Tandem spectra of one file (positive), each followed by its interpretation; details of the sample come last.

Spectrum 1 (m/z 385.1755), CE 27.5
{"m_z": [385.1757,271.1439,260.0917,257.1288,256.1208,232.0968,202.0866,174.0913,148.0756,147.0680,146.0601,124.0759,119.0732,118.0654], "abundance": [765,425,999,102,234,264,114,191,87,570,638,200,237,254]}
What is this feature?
Tentative composition C21H25N2O5+.
Annotated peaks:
  118.0654: C8H8N+
  119.0732: C8H9N+•
  124.0759: C7H10NO+
  146.0601: C9H8NO+
  147.0680: C9H9NO+•
  148.0756: C9H10NO+
  174.0913: C11H12NO+
  202.0866: C12H12NO2+
  232.0968: C13H14NO3+
  256.1208: C15H16N2O2+•
  257.1288: C15H17N2O2+
  260.0917: C14H14NO4+
  271.1439: C16H19N2O2+
  385.1757: precursor

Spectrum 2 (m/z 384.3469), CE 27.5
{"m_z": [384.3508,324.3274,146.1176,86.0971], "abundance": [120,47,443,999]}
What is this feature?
C23H46NO3+; most likely C23H45NO3 as [M+H]+. No structure assigned.
Candidates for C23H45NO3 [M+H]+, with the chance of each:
  0.17 methyl (2S)-2-(hexadecanoylamino)-4-methylpentanoate, CCCCCCCCCCCCCCCC(=O)NC(CC(C)C)C(=O)OC
  0.83 none of these
Annotated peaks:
  86.0971: C5H12N+
  146.1176: C7H16NO2+
  324.3274: C21H42NO+ (C2H4O2 lost)
  384.3508: precursor

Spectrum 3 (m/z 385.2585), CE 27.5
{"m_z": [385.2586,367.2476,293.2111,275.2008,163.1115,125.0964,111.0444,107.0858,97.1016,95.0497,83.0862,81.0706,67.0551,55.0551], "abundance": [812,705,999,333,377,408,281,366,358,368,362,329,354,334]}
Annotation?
The ion is C21H37O6+.
Annotated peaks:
  55.0551: C4H7+
  67.0551: C5H7+
  81.0706: C6H9+
  83.0862: C6H11+
  95.0497: C6H7O+
  97.1016: C7H13+
  107.0858: C8H11+
  111.0444: C6H7O2+
  125.0964: C8H13O+
  163.1115: C11H15O+
  275.2008: C18H27O2+
  293.2111: C18H29O3+ (C3H8O3 lost)
  367.2476: C21H35O5+ (H2O lost)
  385.2586: precursor

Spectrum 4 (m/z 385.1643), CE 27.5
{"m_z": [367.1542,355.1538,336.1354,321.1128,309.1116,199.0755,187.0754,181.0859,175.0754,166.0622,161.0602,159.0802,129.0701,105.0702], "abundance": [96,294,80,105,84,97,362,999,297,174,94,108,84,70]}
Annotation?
The ion is C22H25O6+.
Annotated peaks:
  105.0702: C8H9+
  129.0701: C10H9+
  159.0802: C11H11O+
  161.0602: C10H9O2+
  166.0622: C9H10O3+•
  175.0754: C11H11O2+
  181.0859: C10H13O3+
  187.0754: C12H11O2+
  199.0755: C13H11O2+
  309.1116: C19H17O4+ (C3H8O2 lost)
  321.1128: C20H17O4+ (C2H8O2 lost)
  355.1538: C21H23O5+ (CH2O lost)
  367.1542: C22H23O5+ (H2O lost)

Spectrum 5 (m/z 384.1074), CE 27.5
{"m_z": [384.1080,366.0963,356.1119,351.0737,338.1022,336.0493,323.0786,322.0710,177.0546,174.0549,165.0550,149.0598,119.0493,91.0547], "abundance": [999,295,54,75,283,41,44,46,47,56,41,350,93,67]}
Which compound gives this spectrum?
C20H18NO7+; most likely C20H17NO7 as [M+H]+. No structure assigned.
Annotated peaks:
  91.0547: C7H7+
  119.0493: C8H7O+
  149.0598: C9H9O2+
  165.0550: C9H9O3+
  174.0549: C10H8NO2+
  177.0546: C10H9O3+
  322.0710: C18H12NO5+ (C2H6O2 lost)
  323.0786: C18H13NO5+•
  336.0493: C18H10NO6+ (C2H8O lost)
  338.1022: C19H16NO5+ (CH2O2 lost)
  351.0737: C19H13NO6+•
  356.1119: C19H18NO6+ (CO lost)
  366.0963: C20H16NO6+ (H2O lost)
  384.1080: precursor

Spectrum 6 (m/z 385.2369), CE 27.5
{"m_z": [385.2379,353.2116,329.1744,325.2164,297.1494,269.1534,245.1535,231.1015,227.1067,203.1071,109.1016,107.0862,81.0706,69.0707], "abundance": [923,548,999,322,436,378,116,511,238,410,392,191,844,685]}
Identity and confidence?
The ion is C24H33O4+.
Annotated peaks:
  69.0707: C5H9+
  81.0706: C6H9+
  107.0862: C8H11+
  109.1016: C8H13+
  203.1071: C13H15O2+
  227.1067: C15H15O2+
  231.1015: C14H15O3+
  245.1535: C16H21O2+
  269.1534: C18H21O2+
  297.1494: C19H21O3+ (C5H12O lost)
  325.2164: C22H29O2+ (C2H4O2 lost)
  329.1744: C20H25O4+ (C4H8 lost)
  353.2116: C23H29O3+ (CH4O lost)
  385.2379: precursor

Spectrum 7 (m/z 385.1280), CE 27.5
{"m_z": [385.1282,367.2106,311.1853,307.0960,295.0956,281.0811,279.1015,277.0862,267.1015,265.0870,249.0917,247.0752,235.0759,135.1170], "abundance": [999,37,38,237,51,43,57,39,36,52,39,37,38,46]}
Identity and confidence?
The ion is C21H21O7+.
Annotated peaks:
  135.1170: C10H15+
  235.0759: C16H11O2+
  247.0752: C17H11O2+
  249.0917: C17H13O2+
  265.0870: C17H13O3+
  267.1015: C17H15O3+
  277.0862: C18H13O3+
  279.1015: C18H15O3+
  281.0811: C17H13O4+
  295.0956: C18H15O4+ (C3H6O3 lost)
  307.0960: C19H15O4+ (C2H6O3 lost)
  385.1282: precursor

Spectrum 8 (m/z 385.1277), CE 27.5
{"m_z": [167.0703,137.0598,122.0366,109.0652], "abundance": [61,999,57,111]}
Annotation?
Tentative composition C21H21O7+.
Annotated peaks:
  109.0652: C7H9O+
  137.0598: C8H9O2+
  167.0703: C9H11O3+

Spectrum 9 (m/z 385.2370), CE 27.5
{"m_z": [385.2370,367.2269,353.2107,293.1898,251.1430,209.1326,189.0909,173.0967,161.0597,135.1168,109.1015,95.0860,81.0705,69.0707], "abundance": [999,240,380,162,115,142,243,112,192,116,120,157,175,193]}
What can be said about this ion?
The ion is C24H33O4+.
Annotated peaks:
  69.0707: C5H9+
  81.0705: C6H9+
  95.0860: C7H11+
  109.1015: C8H13+
  135.1168: C10H15+
  161.0597: C10H9O2+
  173.0967: C12H13O+
  189.0909: C12H13O2+
  209.1326: C16H17+
  251.1430: C18H19O+
  293.1898: C21H25O+ (C3H8O3 lost)
  353.2107: C23H29O3+ (CH4O lost)
  367.2269: C24H31O3+ (H2O lost)
  385.2370: precursor

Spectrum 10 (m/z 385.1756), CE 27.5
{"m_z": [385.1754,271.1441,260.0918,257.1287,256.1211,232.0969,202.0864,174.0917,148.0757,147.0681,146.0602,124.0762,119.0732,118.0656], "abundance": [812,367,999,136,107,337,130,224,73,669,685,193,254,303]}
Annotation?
Tentative composition C21H25N2O5+.
Annotated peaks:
  118.0656: C8H8N+
  119.0732: C8H9N+•
  124.0762: C7H10NO+
  146.0602: C9H8NO+
  147.0681: C9H9NO+•
  148.0757: C9H10NO+
  174.0917: C11H12NO+
  202.0864: C12H12NO2+
  232.0969: C13H14NO3+
  256.1211: C15H16N2O2+•
  257.1287: C15H17N2O2+
  260.0918: C14H14NO4+
  271.1441: C16H19N2O2+
  385.1754: precursor

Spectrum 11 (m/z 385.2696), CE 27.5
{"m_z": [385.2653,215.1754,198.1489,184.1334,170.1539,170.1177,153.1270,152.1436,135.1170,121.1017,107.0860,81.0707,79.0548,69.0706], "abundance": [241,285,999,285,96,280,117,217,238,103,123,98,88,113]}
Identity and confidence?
C20H37N2O5+ fits the precursor and fragments; [M+H]+ of C20H36N2O5. Structure not assigned.
Annotated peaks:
  69.0706: C5H9+
  79.0548: C6H7+
  81.0707: C6H9+
  107.0860: C8H11+
  121.1017: C9H13+
  135.1170: C10H15+
  152.1436: C10H18N+
  153.1270: C10H17O+
  170.1177: C9H16NO2+
  170.1539: C10H20NO+
  184.1334: C10H18NO2+
  198.1489: C11H20NO2+
  215.1754: C11H23N2O2+

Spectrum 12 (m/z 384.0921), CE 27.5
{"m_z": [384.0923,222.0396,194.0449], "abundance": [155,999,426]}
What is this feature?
The ion is C16H18NO10+.
Annotated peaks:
  194.0449: C9H8NO4+
  222.0396: C10H8NO5+
  384.0923: precursor

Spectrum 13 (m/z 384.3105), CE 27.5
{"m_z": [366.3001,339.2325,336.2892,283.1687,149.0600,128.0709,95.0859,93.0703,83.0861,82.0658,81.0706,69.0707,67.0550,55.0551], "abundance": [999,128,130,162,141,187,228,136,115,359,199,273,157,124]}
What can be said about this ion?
The ion is C22H42NO4+.
Annotated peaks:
  55.0551: C4H7+
  67.0550: C5H7+
  69.0707: C5H9+
  81.0706: C6H9+
  82.0658: C5H8N+
  83.0861: C6H11+
  93.0703: C7H9+
  95.0859: C7H11+
  128.0709: C6H10NO2+
  149.0600: C9H9O2+
  336.2892: C21H38NO2+ (CH4O2 lost)
  366.3001: C22H40NO3+ (H2O lost)

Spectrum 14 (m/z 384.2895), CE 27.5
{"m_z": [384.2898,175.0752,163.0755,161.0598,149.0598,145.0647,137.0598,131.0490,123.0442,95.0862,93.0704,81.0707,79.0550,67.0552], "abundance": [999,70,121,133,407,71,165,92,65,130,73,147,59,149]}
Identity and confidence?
The ion is C25H38NO2+.
Annotated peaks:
  67.0552: C5H7+
  79.0550: C6H7+
  81.0707: C6H9+
  93.0704: C7H9+
  95.0862: C7H11+
  123.0442: C7H7O2+
  131.0490: C9H7O+
  137.0598: C8H9O2+
  145.0647: C10H9O+
  149.0598: C9H9O2+
  161.0598: C10H9O2+
  163.0755: C10H11O2+
  175.0752: C11H11O2+
  384.2898: precursor

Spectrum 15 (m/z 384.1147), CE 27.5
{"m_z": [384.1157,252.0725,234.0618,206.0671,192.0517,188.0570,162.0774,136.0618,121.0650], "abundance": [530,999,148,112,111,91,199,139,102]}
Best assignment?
[M+H]+, C14H17N5O8, O=C(O)CC(Nc1ncnc2c1ncn2C1OC(CO)C(O)C1O)C(=O)O, S-N6-succinyladenosine [level 2].
Annotated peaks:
  136.0618: C5H6N5+ protonated adenine
  162.0774: C7H8N5+
  188.0570: C8H6N5O+
  192.0517: C7H6N5O2+
  206.0671: C8H8N5O2+
  252.0725: C9H10N5O4+ from *n1cnc2c(NC(CC(=O)O)C(=O)O)ncnc21
  384.1157: precursor

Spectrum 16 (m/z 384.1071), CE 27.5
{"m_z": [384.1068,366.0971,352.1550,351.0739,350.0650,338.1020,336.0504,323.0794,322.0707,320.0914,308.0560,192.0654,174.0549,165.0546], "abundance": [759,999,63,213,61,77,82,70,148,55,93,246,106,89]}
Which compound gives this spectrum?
C20H18NO7+; most likely C20H17NO7 as [M+H]+. No structure assigned.
Candidates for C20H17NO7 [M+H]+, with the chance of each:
  0.22 COc1ccc2c(c1OC)C(=O)N1CCc3cc4c(cc3C1(O)C2=O)OCO4
  0.07 chilenine, COc1ccc2c(c1OC)C(=O)N1CCc3cc4c(cc3C(=O)C21O)OCO4
  0.07 COc1ccc2c(c1OC)C(=O)OC2(O)C1=NCCc2cc3c(cc21)OCO3
  0.64 none of these
Annotated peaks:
  165.0546: C9H9O3+
  174.0549: C10H8NO2+
  192.0654: C10H10NO3+
  308.0560: C17H10NO5+ (C3H8O2 lost)
  320.0914: C19H14NO4+ (CH2O2 + H2O lost)
  322.0707: C18H12NO5+ (C2H6O2 lost)
  336.0504: C18H10NO6+ (C2H8O lost)
  338.1020: C19H16NO5+ (CH2O2 lost)
  350.0650: C19H12NO6+ (CH6O lost)
  351.0739: C19H13NO6+•
  366.0971: C20H16NO6+ (H2O lost)
  384.1068: precursor

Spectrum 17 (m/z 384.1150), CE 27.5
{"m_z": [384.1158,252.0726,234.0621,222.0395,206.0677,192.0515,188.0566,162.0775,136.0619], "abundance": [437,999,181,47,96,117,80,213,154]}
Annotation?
[M+H]+ of S-N6-succinyladenosine (C14H17N5O8); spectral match. O=C(O)CC(Nc1ncnc2c1ncn2C1OC(CO)C(O)C1O)C(=O)O Isomers are not excluded.
Annotated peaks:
  136.0619: C5H6N5+ protonated adenine
  162.0775: C7H8N5+
  188.0566: C8H6N5O+
  192.0515: C7H6N5O2+
  206.0677: C8H8N5O2+
  234.0621: C9H8N5O3+
  252.0726: C9H10N5O4+ from *n1cnc2c(NC(CC(=O)O)C(=O)O)ncnc21
  384.1158: precursor

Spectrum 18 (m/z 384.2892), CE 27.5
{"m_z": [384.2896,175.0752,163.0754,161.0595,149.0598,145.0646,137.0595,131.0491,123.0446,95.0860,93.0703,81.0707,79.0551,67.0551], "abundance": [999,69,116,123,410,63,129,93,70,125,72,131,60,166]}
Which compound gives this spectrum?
The ion is C25H38NO2+.
Annotated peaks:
  67.0551: C5H7+
  79.0551: C6H7+
  81.0707: C6H9+
  93.0703: C7H9+
  95.0860: C7H11+
  123.0446: C7H7O2+
  131.0491: C9H7O+
  137.0595: C8H9O2+
  145.0646: C10H9O+
  149.0598: C9H9O2+
  161.0595: C10H9O2+
  163.0754: C10H11O2+
  175.0752: C11H11O2+
  384.2896: precursor

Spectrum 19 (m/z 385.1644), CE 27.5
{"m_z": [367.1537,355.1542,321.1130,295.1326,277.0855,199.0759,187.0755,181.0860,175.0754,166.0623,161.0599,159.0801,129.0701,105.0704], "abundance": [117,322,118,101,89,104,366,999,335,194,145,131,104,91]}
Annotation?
The ion is C22H25O6+.
Annotated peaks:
  105.0704: C8H9+
  129.0701: C10H9+
  159.0801: C11H11O+
  161.0599: C10H9O2+
  166.0623: C9H10O3+•
  175.0754: C11H11O2+
  181.0860: C10H13O3+
  187.0755: C12H11O2+
  199.0759: C13H11O2+
  295.1326: C19H19O3+ (C3H6O3 lost)
  321.1130: C20H17O4+ (C2H8O2 lost)
  355.1542: C21H23O5+ (CH2O lost)
  367.1537: C22H23O5+ (H2O lost)

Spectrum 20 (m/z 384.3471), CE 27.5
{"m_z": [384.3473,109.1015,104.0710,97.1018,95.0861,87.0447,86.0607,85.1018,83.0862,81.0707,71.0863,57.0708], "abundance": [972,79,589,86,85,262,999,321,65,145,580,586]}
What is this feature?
C23H46NO3+; most likely C23H45NO3 as [M+H]+. No structure assigned.
Annotated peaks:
  57.0708: C4H9+
  71.0863: C5H11+
  81.0707: C6H9+
  83.0862: C6H11+
  85.1018: C6H13+
  86.0607: C4H8NO+
  87.0447: C4H7O2+
  95.0861: C7H11+
  97.1018: C7H13+
  104.0710: C4H10NO2+
  109.1015: C8H13+
  384.3473: precursor

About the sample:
Source given for the study: Coptis chinensis
Instrument: Q Exactive
Dataset: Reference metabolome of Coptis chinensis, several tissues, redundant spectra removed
